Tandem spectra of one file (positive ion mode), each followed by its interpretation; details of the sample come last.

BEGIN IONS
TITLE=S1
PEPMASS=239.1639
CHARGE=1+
153.091 100 C9H13O2+ (C5H10O lost)
109.065 42 C7H9O+
95.049 28 C6H7O+
107.085 25 C8H11+
221.153 24 C14H21O2+ (H2O lost)
221.117 20
123.080 18
133.101 17 C10H13+
179.107 17 C11H15O2+ (C3H8O lost)
179.143 16 C12H19O+ (C2H4O2 lost)
END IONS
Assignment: The ion is C14H23O3+. Estimated probability 1.00. Retention 2.8 min.

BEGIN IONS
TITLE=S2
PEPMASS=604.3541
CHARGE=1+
89.060 100 C4H9O2+
133.086 47 C6H13O3+
87.044 35 C4H7O2+
99.044 32 C5H7O2+
111.044 23 C6H7O2+
587.326 21 C26H51O14+ (NH3 lost)
155.070 18 C8H11O3+
125.059 10 C7H9O2+
177.112 9 C8H17O4+
83.049 9 C5H7O+
END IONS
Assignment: C26H54NO14+; most likely C26H50O14 as [M+NH4]+. No structure assigned. Estimated probability 0.97. Retention 2.8 min.

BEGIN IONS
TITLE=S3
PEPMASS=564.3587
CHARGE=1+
89.060 100 C4H9O2+
133.086 53 C6H13O3+
177.112 13 C8H17O4+
87.044 11 C4H7O2+
547.332 9 C24H51O13+ (NH3 lost)
END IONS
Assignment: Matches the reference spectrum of dodecaethylene glycol. Formula C24H50O13, ion [M+NH4]+, structure OCCOCCOCCOCCOCCOCCOCCOCCOCCOCCOCCOCCO. Retention 2.9 min.

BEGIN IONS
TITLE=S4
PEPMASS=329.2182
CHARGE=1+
329.218 100 C15H29N4O4+ (precursor)
155.107 55 C9H15O2+
175.119 46 C6H15N4O2+
158.092 28 C6H12N3O2+
95.085 17
116.070 15 C5H10NO2+
137.096 13 C9H13O+
112.087 11 C5H10N3+
109.101 9
119.085 9
END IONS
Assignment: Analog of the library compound (CCCC=CC(=O)NC(CCCNC(=N)N)C(=O)O); mass difference +58.0419, +C3H6O. 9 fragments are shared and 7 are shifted. Likely C15H28N4O4, observed as [M+H]+. The link is tentative. Retention 2.9 min.

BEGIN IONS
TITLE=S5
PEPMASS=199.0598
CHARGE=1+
140.047 100 C7H8O3+•
95.049 23 C6H7O+
155.070 17 C8H11O3+ (CO2 lost)
123.044 14 C7H7O2+ (C2H4O3 lost)
181.050 6 C9H9O4+ (H2O lost)
END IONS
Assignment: Neutral formula C9H10O5 ([M+H]+); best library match Syringic acid, SMILES COc1cc(C(=O)O)cc(OC)c1O. Isomers are not excluded. Retention 2.9 min.

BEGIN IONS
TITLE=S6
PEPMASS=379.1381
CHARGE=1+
207.065 100 C11H11O4+
181.049 93 C9H9O4+
179.070 35 C10H11O3+
333.133 13 C18H21O6+ (CH2O2 lost)
167.070 12 C9H11O3+
301.107 12 C17H17O5+ (C2H6O3 lost)
181.084 10
241.086 9 C15H13O3+
273.111 8 C16H17O4+
213.091 5 C14H13O2+
END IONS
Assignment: The ion is C19H23O8+. Estimated probability 1.00. Retention 2.9 min.

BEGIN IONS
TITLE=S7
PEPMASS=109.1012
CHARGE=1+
109.101 100 C8H13+ (precursor)
81.070 32 C6H9+ (C2H4 lost)
79.054 7 C6H7+ (C2H6 lost)
107.086 4
END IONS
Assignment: The ion is C8H13+. Estimated probability 1.00. Retention 2.9 min.

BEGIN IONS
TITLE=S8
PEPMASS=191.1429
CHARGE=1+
191.143 100 C13H19O+ (precursor)
133.101 55 C10H13+ (C3H6O lost)
173.132 51 C13H17+ (H2O lost)
135.080 35
131.085 29 C10H11+ (C3H8O lost)
107.085 20 C8H11+ (C5H8O lost)
105.070 18 C8H9+ (C5H10O lost)
145.101 18 C11H13+ (C2H6O lost)
149.132 17 C11H17+ (C2H2O lost)
109.101 17 C8H13+ (C5H6O lost)
END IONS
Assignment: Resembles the [M+H]+ spectrum of b-Caryophyllene oxide (C=C1CCC2OC2(C)CCC2C1CC2(C)C, m/z 221.1900); the precursor differs by -C2H6. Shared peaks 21, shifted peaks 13. So [M+H]+ of C13H18O. Treat the relationship as a lead only. Retention 2.9 min.

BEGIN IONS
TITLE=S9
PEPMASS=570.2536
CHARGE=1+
219.101 100 C13H15O3+
361.164 62 C20H25O6+
189.091 51 C12H13O2+
181.086 33 C10H13O3+
167.070 19 C9H11O3+
343.154 17 C20H23O5+
317.137 15 C18H21O5+
285.111 14 C17H17O4+
201.091 9 C13H13O2+
315.123 9 C18H19O5+
END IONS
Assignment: C27H40NO12+; most likely C27H36O12 as [M+NH4]+. No structure assigned. Estimated probability 0.94. Retention 2.9 min.

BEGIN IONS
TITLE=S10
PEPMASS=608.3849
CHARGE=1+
89.060 100 C4H9O2+
133.086 58 C6H13O3+
177.112 14 C8H17O4+
87.044 14 C4H7O2+
591.358 8
END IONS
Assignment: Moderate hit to HO-PEG13-OH, OCCOCCOCCOCCOCCOCCOCCOCCOCCOCCOCCOCCOCCO; C26H54O14 as [M+NH4]+. The formula is firmer than the structure. Retention 2.9 min.

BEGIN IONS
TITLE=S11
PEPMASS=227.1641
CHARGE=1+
125.096 100
97.101 62 C7H13+
109.101 47 C8H13+
151.112 39 C10H15O+ (C3H8O2 lost)
189.112 34
107.086 29 C8H11+
209.154 20 C13H21O2+ (H2O lost)
171.101 16 C9H15O3+ (C4H8 lost)
123.080 16
93.070 15 C7H9+
END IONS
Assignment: The ion is C13H23O3+. Estimated probability 1.00. Retention 2.9 min.

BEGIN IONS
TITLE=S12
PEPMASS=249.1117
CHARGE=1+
249.112 100 C14H17O4+ (precursor)
159.080 33 C11H11O+ (C3H6O3 lost)
131.085 26 C10H11+
187.075 23 C12H11O2+ (C2H6O2 lost)
191.106 21 C12H15O2+ (C2H2O2 lost)
163.112 17 C11H15O+ (C3H2O3 lost)
189.127 17
161.096 16 C11H13O+ (C3H4O3 lost)
189.091 15 C12H13O2+ (C2H4O2 lost)
231.138 15
END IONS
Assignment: The ion is C14H17O4+. Estimated probability 1.00. Retention 2.9 min.

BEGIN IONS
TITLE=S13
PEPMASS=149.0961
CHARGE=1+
131.085 100 C10H11+ (H2O lost)
149.096 96 C10H13O+ (precursor)
107.085 80 C8H11+ (C2H2O lost)
93.070 54 C7H9+ (C3H4O lost)
121.101 47
91.054 42 C7H7+ (C3H6O lost)
105.033 17 C7H5O+ (C3H8 lost)
105.070 16 C8H9+ (C2H4O lost)
79.054 13 C6H7+ (C4H6O lost)
129.070 9
END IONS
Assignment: The ion is C10H13O+. Estimated probability 1.00. Retention 3.0 min.

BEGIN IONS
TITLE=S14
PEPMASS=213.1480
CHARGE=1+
125.096 100
167.106 33 C10H15O2+ (C2H6O lost)
107.085 29 C8H11+
139.112 28 C9H15O+ (C3H6O2 lost)
101.059 22 C5H9O2+
167.070 21
93.070 20 C7H9+
97.065 17 C6H9O+
149.096 17 C10H13O+ (C2H8O2 lost)
153.091 17 C9H13O2+ (C3H8O lost)
END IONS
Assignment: The ion is C12H21O3+. Estimated probability 0.99. Retention 3.0 min.

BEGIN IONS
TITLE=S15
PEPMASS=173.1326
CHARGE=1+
173.132 100 C13H17+ (precursor)
131.085 50 C10H11+ (C3H6 lost)
145.101 20 C11H13+ (C2H4 lost)
158.109 15 C12H14+•
119.085 4 C9H11+ (C4H6 lost)
105.070 4 C8H9+ (C5H8 lost)
143.085 3 C11H11+ (C2H6 lost)
99.044 3
144.093 3
117.070 3 C9H9+ (C4H8 lost)
END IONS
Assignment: The ion is C13H17+. Estimated probability 1.00. Retention 3.0 min.

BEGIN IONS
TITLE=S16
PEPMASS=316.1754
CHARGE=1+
99.044 100 C5H7O2+
316.176 66 C15H26NO6+ (precursor)
263.128 36 C15H19O4+ (2 H2O + NH3 lost)
281.138 35 C15H21O5+ (H2O + NH3 lost)
255.157 16
181.085 12 C10H13O3+
281.172 11
165.090 10 C10H13O2+
203.105 8
245.153 8
END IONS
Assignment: C15H26NO6+; most likely C15H22O6 as [M+NH4]+. No structure assigned. Estimated probability 0.96. Retention 3.0 min.

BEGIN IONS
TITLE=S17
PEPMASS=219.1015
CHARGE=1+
189.091 100 C12H13O2+ (CH2O lost)
219.101 79 C13H15O3+ (precursor)
174.067 52 C11H10O2+•
201.091 42 C13H13O2+ (H2O lost)
159.080 30 C11H11O+ (C2H4O2 lost)
131.085 29 C10H11+ (C3H4O3 lost)
141.070 21 C11H9+ (C2H6O3 lost)
129.070 19 C10H9+ (C3H6O3 lost)
157.065 16 C11H9O+ (C2H6O2 lost)
186.067 14 C12H10O2+•
END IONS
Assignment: The ion is C13H15O3+. Estimated probability 1.00. Retention 3.0 min.

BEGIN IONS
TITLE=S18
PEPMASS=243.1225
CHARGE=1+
243.122 100 C12H19O5+ (precursor)
161.096 51 C11H13O+ (CH6O4 lost)
133.101 51 C10H13+
179.106 34 C11H15O2+ (CH2O2 + H2O lost)
91.054 25 C7H7+
189.091 24 C12H13O2+ (3 H2O lost)
107.049 22 C7H7O+
119.085 22 C9H11+
81.070 20 C6H9+
95.049 20 C6H7O+
END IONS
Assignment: The ion is C12H19O5+. Estimated probability 1.00. Retention 3.0 min.

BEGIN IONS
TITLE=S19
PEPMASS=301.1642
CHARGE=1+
121.101 100
163.112 70 C11H15O+
245.070 67
245.138 59 C12H21O5+ (C3H4O lost)
135.117 49 C10H15+
301.163 47 C15H25O6+ (precursor)
145.101 44 C11H13+
227.059 42
139.112 41 C9H15O+
93.070 38 C7H9+
END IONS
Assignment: The ion is C15H25O6+. This ion alone may not settle the call. Estimated probability 0.94. Retention 3.0 min.

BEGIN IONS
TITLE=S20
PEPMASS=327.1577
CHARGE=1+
137.060 100 C8H9O2+
163.075 76 C10H11O2+
133.065 41 C9H9O+
131.049 22 C9H7O+
151.075 16 C9H11O2+
135.080 13
295.133 11 C19H19O3+ (CH4O lost)
145.065 9 C10H9O+
103.054 8 C8H7+
327.157 8 C20H23O4+ (precursor)
END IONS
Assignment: The ion is C20H23O4+. Estimated probability 1.00. Retention 3.0 min.

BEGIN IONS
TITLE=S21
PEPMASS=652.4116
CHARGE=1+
89.060 100 C4H9O2+
133.086 46 C6H13O3+
87.044 14 C4H7O2+
177.112 10 C8H17O4+
635.385 5 C28H59O15+ (NH3 lost)
END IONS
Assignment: Formula C28H58O15, ion [M+NH4]+. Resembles HO-PEG14-OH (OCCOCCOCCOCCOCCOCCOCCOCCOCCOCCOCCOCCOCCOCCO) but not peak for peak; possibly an isomer. Retention 3.0 min.

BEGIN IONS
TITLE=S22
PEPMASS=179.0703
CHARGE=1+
147.044 100 C9H7O2+ coumaroyl acylium
161.060 61 C10H9O2+ (H2O lost)
179.070 61 C10H11O3+ (precursor)
119.049 34 C8H7O+ (C2H4O2 lost)
133.065 23 C9H9O+ (CH2O2 lost)
105.070 16 C8H9+ (C2H2O3 lost)
91.054 12 C7H7+ benzyl/tropylium
146.036 5
END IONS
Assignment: [M+H]+, C10H10O3, c1(C=CC=O)ccc(O)c(OC)c1, Coniferyl aldehyde [level 2]. Retention 3.0 min.

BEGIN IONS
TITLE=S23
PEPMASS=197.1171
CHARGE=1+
123.080 100
151.075 50 C9H11O2+ (C2H6O lost)
95.085 23 C7H11+
105.070 23 C8H9+ (C3H8O3 lost)
79.054 6 C6H7+
133.065 6 C9H9O+ (C2H8O2 lost)
END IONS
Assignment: The ion is C11H17O3+. Estimated probability 1.00. Retention 3.0 min.

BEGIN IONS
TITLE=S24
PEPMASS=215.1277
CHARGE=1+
123.080 100
151.075 76 C9H11O2+ (C2H8O2 lost)
105.070 30 C8H9+
95.086 28 C7H11+
157.101 15
133.065 13 C9H9O+ (C2H10O3 lost)
133.101 12 C10H13+ (CH6O4 lost)
81.070 12 C6H9+
173.096 9
79.054 9 C6H7+
END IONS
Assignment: The ion is C11H19O4+. Estimated probability 1.00. Retention 3.1 min.

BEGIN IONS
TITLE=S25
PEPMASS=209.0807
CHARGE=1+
177.054 100 C10H9O3+ (CH4O lost)
209.081 68 C11H13O4+ (precursor)
191.070 58 C11H11O3+ (H2O lost)
149.060 56 C9H9O2+ (C2H4O2 lost)
145.028 47 C9H5O2+ (C2H8O2 lost)
121.065 42 C8H9O+ (C3H4O3 lost)
103.054 30 C8H7+
131.049 26 C9H7O+ (C2H6O3 lost)
125.060 24 C7H9O2+ (C4H4O2 lost)
149.096 22
END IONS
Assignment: The ion is C11H13O4+. Estimated probability 1.00. Retention 3.1 min.

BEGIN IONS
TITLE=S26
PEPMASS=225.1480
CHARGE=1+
207.138 100 C13H19O2+ (H2O lost)
189.091 38
137.096 22 C9H13O+ (C4H8O2 lost)
99.044 20 C5H7O2+
161.096 19 C11H13O+ (C2H8O2 lost)
149.096 16 C10H13O+ (C3H8O2 lost)
107.049 15 C7H7O+
179.107 14 C11H15O2+ (C2H6O lost)
207.103 14
171.080 14
END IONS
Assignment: C13H21O3+; most likely C13H20O3 as [M+H]+. No structure assigned. Estimated probability 0.93. Retention 3.1 min.

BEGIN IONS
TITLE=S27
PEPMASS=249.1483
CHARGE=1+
249.148 100 C15H21O3+ (precursor)
189.127 48 C13H17O+ (C2H4O2 lost)
191.106 44 C12H15O2+ (C3H6O lost)
231.138 38 C15H19O2+ (H2O lost)
111.080 32 C7H11O+
171.117 22 C13H15+ (C2H6O3 lost)
123.080 17
135.080 17
145.101 17 C11H13+
213.127 16 C15H17O+ (2 H2O lost)
END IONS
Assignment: The ion is C15H21O3+. Estimated probability 1.00. Retention 3.1 min.

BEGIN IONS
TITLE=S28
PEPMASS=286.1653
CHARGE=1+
125.060 100 C7H9O2+
251.128 67 C14H19O4+ (H2O + NH3 lost)
269.138 61 C14H21O5+ (NH3 lost)
209.117 35 C12H17O3+ (C2H7NO2 lost)
127.075 28 C7H11O2+
101.060 19 C5H9O2+
233.118 12 C14H17O3+ (2 H2O + NH3 lost)
139.075 12 C8H11O2+
205.122 12 C13H17O2+ (CH7NO3 lost)
215.107 10 C14H15O2+ (H9NO3 lost)
END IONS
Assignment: C14H24NO5+; most likely C14H20O5 as [M+NH4]+. No structure assigned. Estimated probability 0.99. Retention 3.1 min.
Candidates for C14H20O5 [M+NH4]+, with the chance of each: CC1(C2CCC(C3(C)CCC(=O)O3)O2)CCC(=O)O1, p=0.47; not listed, p=0.53

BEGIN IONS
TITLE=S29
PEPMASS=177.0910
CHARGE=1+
177.091 100 C11H13O2+ (precursor)
131.085 9 C10H11+ (CH2O2 lost)
117.070 6 C9H9+ (C2H4O2 lost)
149.096 5 C10H13O+ (CO lost)
149.060 5 C9H9O2+ (C2H4 lost)
159.080 5 C11H11O+ (H2O lost)
121.065 5 C8H9O+ (C3H4O lost)
91.054 5 C7H7+ (C4H6O2 lost)
162.067 5 C10H10O2+•
107.085 4 C8H11+ (C3H2O2 lost)
END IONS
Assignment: The ion is C11H13O2+. Estimated probability 1.00. Retention 3.1 min.

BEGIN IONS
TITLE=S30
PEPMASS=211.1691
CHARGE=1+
109.101 100 C8H13+
135.117 81 C10H15+ (C3H8O2 lost)
95.085 34 C7H11+
175.148 26 C13H19+ (2 H2O lost)
119.085 25
107.085 24 C8H11+
133.101 24 C10H13+ (C3H10O2 lost)
137.096 20 C9H13O+ (C4H10O lost)
193.158 19 C13H21O+ (H2O lost)
81.070 19 C6H9+
END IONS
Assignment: The ion is C13H23O2+. Estimated probability 1.00. Retention 3.1 min.

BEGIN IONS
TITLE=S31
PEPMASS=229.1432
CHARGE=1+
109.101 100 C8H13+
229.143 33 C12H21O4+ (precursor)
173.117 20 C9H17O3+ (C3H4O lost)
81.070 14 C6H9+
119.085 12 C9H11+
85.065 10 C5H9O+
155.107 10 C9H15O2+ (C3H6O2 lost)
193.122 9 C12H17O2+ (2 H2O lost)
95.085 8 C7H11+
137.096 8 C9H13O+ (C3H8O3 lost)
END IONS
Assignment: C12H21O4+; most likely C12H20O4 as [M+H]+. No structure assigned. Estimated probability 0.90. Retention 3.1 min.

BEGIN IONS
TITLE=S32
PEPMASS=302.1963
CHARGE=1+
209.117 100 C12H17O3+ (C3H11NO2 lost)
267.159 55 C15H23O4+ (H2O + NH3 lost)
249.149 38 C15H21O3+ (2 H2O + NH3 lost)
167.107 30 C10H15O2+
191.106 15 C12H15O2+
182.126 14
99.044 13 C5H7O2+
231.138 12 C15H19O2+ (H9NO3 lost)
238.143 12 C13H20NO3+ (C2H8O2 lost)
85.029 12 C4H5O2+
END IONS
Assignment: C15H28NO5+; most likely C15H24O5 as [M+NH4]+. No structure assigned. Estimated probability 0.96. Retention 3.1 min.

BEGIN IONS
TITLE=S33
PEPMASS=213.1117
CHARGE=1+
139.075 100 C8H11O2+ (C3H6O2 lost)
167.070 95 C9H11O3+ (C2H6O lost)
111.080 22 C7H11O+
153.091 15 C9H13O2+ (C2H4O2 lost)
83.086 15 C6H11+
107.049 15 C7H7O+
93.070 13 C7H9+
195.101 11 C11H15O3+ (H2O lost)
107.086 10 C8H11+
213.108 10
END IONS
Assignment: The ion is C11H17O4+. Estimated probability 0.99. Retention 3.2 min.

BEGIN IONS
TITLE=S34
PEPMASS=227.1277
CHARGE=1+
121.101 100
93.070 55 C7H9+
79.054 41 C6H7+
163.112 36 C11H15O+ (CH2O2 + H2O lost)
135.117 33 C10H15+ (C2H4O4 lost)
81.070 29 C6H9+
145.101 28 C11H13+ (CH6O4 lost)
139.112 25 C9H15O+ (C3H4O3 lost)
107.086 25 C8H11+
95.086 22 C7H11+
END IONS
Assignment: The ion is C12H19O4+. Estimated probability 1.00. Retention 3.2 min.

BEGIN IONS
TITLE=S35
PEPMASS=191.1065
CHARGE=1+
191.106 100 C12H15O2+ (precursor)
145.101 82 C11H13+ (CH2O2 lost)
109.065 68 C7H9O+ (C5H6O lost)
173.096 37 C12H13O+ (H2O lost)
163.112 22 C11H15O+ (CO lost)
105.070 21 C8H9+ (C4H6O2 lost)
131.085 19 C10H11+ (C2H4O2 lost)
119.085 13 C9H11+ (C3H4O2 lost)
147.117 12 C11H15+ (CO2 lost)
133.101 12 C10H13+ (C2H2O2 lost)
END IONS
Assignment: The ion is C12H15O2+. Estimated probability 1.00. Retention 3.2 min.

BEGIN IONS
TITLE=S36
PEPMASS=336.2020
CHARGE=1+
283.154 100 C15H23O5+ (2 H2O + NH3 lost)
181.122 47 C11H17O2+
227.127 43 C12H19O4+
301.166 42 C15H25O6+ (H2O + NH3 lost)
191.106 40 C12H15O2+
111.044 24 C6H7O2+
163.111 23 C11H15O+
153.127 12 C10H17O+
318.174 11
209.116 11 C12H17O3+
END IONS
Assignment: C15H30NO7+; most likely C15H26O7 as [M+NH4]+. No structure assigned. Estimated probability 0.94. Retention 3.2 min.

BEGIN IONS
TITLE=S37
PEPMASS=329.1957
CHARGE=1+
167.107 100 C10H15O2+
149.096 70 C10H13O+
293.174 50 C17H25O4+ (2 H2O lost)
137.096 47 C9H13O+
195.101 42 C11H15O3+
139.075 32 C8H11O2+
125.096 30
275.164 26 C17H23O3+ (3 H2O lost)
111.080 25 C7H11O+
263.164 23 C16H23O3+ (CH6O3 lost)
END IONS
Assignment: The ion is C17H29O6+. Estimated probability 0.95. Retention 3.2 min.

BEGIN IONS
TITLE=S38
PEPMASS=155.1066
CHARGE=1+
81.070 100 C6H9+ (C3H6O2 lost)
109.065 44 C7H9O+ (C2H6O lost)
85.065 42 C5H9O+ (C4H6O lost)
95.049 33 C6H7O+ (C3H8O lost)
155.106 33 C9H15O2+ (precursor)
113.964 27
109.101 23 C8H13+ (CH2O2 lost)
95.086 23 C7H11+ (C2H4O2 lost)
113.096 20 C7H13O+ (C2H2O lost)
97.065 18 C6H9O+ (C3H6O lost)
END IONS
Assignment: The ion is C9H15O2+. Estimated probability 1.00. Retention 3.2 min.

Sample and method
Species named by the depositors: Homo sapiens
Instrument: Q Exactive
Preparation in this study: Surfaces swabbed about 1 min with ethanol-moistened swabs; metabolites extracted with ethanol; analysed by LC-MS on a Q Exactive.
Material: surface swab
Extract: ethanol
Setting: house
Study: Homechem LCMS data
Accession: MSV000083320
